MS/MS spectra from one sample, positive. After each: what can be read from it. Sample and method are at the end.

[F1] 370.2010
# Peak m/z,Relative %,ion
324.196,100.0,C21H26NO2+ (loss of CH2O2)
370.201,41.6,C22H28NO4+ (precursor)
107.050,37.2,C7H7O+
218.154,26.5,C14H20NO+
264.160,20.5,C15H22NO3+
221.096,18.0,C16H13O+
325.200,13.4,
123.045,12.4,C7H7O2+
253.134,4.9,
201.124,4.0,
255.126,3.1,
209.096,2.6,
133.065,2.4,
246.149,2.1,
Interpretation: The ion is C22H28NO4+. Class: Carboxylic acids and derivatives. tR 4.1 min.

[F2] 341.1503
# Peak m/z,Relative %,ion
323.140,100.0,C19H19N2O3+ (loss of H2O)
341.150,17.5,C19H21N2O4+ (precursor)
324.143,12.1,
295.145,6.9,C18H19N2O2+ (loss of CH2O2)
305.129,6.0,C19H17N2O2+ (loss of 2 H2O)
277.134,3.7,
Interpretation: C19H21N2O4+; most likely C19H20N2O4 as [M+H]+. No structure assigned. tR 4.2 min.
Ranked candidates for C19H20N2O4 [M+H]+: Nonocarboline C, CC(C)(O)CCCC(=O)c1nc(C(=O)O)cc2c1[nH]c1ccccc12 (7%) | Nonocarboline D, CC(O)CCCCC(=O)c1nc(C(=O)O)cc2c1[nH]c1ccccc12 (7%) | none of these (86%)

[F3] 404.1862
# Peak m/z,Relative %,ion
358.181,100.0,C24H24NO2+ (loss of CH2O2)
107.049,53.1,C7H7O+
404.186,42.9,C25H26NO4+ (precursor)
252.139,38.0,C17H18NO+
298.144,25.8,C18H20NO3+
221.096,23.0,C16H13O+
123.044,20.5,C7H7O2+
245.165,17.7,
359.184,14.1,
217.170,9.3,
120.081,8.7,C8H10N+
134.097,6.0,C9H12N+
166.087,5.9,C9H12NO2+
132.081,5.2,C9H10N+
Interpretation: C25H26NO4+; most likely C25H25NO4 as [M+H]+. No structure assigned. tR 4.6 min.

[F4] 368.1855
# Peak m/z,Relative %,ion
107.049,100.0,C7H7O+
262.144,86.0,C15H20NO3+
216.139,62.7,C14H18NO+
368.186,60.8,C22H26NO4+ (precursor)
221.096,37.0,C16H13O+
322.181,22.6,C21H24NO2+ (loss of CH2O2)
123.044,16.0,C7H7O2+
244.134,11.6,C15H18NO2+
263.148,8.6,
238.123,8.4,C16H16NO+
217.142,7.0,
133.065,6.6,C9H9O+
232.134,6.3,C14H18NO2+
231.126,5.1,
Interpretation: The ion is C22H26NO4+. tR 5.8 min.

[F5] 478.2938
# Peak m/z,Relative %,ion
337.274,100.0,C21H37O3+
338.277,16.2,
306.279,10.7,C20H36NO+
263.237,9.8,C18H31O+
155.010,9.7,C3H8O5P+
123.080,9.6,C8H11O+
319.264,9.4,C21H35O2+
107.086,9.1,C8H11+
113.060,8.8,C6H9O2+
121.101,7.3,C9H13+
101.060,7.3,C5H9O2+
111.080,7.1,C7H11O+
216.063,7.0,C5H15NO6P+
245.226,5.0,C18H29+
Interpretation: lysophosphatidylethanolamine; LPE 18:2; C23H44NO7P; [M+H]+. tR 6.0 min.

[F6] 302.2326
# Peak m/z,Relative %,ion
120.066,100.0,C4H10NO3+
102.055,30.1,C4H8NO2+
284.222,11.5,C16H30NO3+ (loss of H2O)
183.175,8.2,C12H23O+
109.101,6.8,C8H13+
121.069,3.0,
266.212,2.4,
Interpretation: C16H32NO4+; most likely C16H31NO4 as [M+H]+. No structure assigned. Class: Carboxylic acids and derivatives. tR 6.6 min.
Ranked candidates for C16H31NO4 [M+H]+: Thr-C12:0, CCCCCCCCCCCC(=O)NC(C(=O)O)C(C)O (21%) | none of these (79%)

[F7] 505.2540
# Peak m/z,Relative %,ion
195.003,100.0,C3H9NaO6P+
505.255,68.0,C22H43NaO9P+ (precursor)
311.259,45.8,C19H35O3+
176.993,39.8,C3H7NaO5P+
413.207,24.2,C19H35NaO6P+ (loss of C3H8O3)
487.244,13.0,C22H41NaO8P+ (loss of H2O)
123.081,8.2,C8H11O+
312.262,7.2,
269.040,7.1,
351.251,6.9,C19H36NaO4+
431.218,6.6,C19H37NaO7P+ (loss of C3H6O2)
113.060,5.1,C6H9O2+
111.081,4.4,C7H11O+
414.211,3.7,
Interpretation: [M+Na]+ of LPG 16:1, C22H43O9P. tR 7.2 min.

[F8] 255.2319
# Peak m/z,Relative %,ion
219.211,100.0,C16H27+ (loss of 2 H2O)
149.133,84.9,
135.117,77.0,C10H15+
191.972,54.3,
163.148,52.8,
121.101,51.3,C9H13+
237.222,45.4,C16H29O+ (loss of H2O)
139.112,38.2,C9H15O+
109.101,36.9,C8H13+
123.117,33.2,C9H15+
137.096,32.6,C9H13O+
107.086,31.4,C8H11+
153.128,26.1,C10H17O+
125.096,25.8,C8H13O+
Interpretation: The ion is C16H31O2+. tR 7.2 min.

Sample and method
Species: Streptomyces sp. CF124
MS platform: Q Exactive
Study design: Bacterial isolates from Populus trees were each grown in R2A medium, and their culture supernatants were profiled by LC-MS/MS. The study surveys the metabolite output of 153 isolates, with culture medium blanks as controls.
Strain: Streptomyces sp. CF124
Method: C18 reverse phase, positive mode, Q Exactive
Medium: R2A
Material: culture supernatant
Extract: methanol-water (1:1)
Data set: Populus trees 153 microbial isolates
Keywords: Populus tree, Plant-microbiome
Accession: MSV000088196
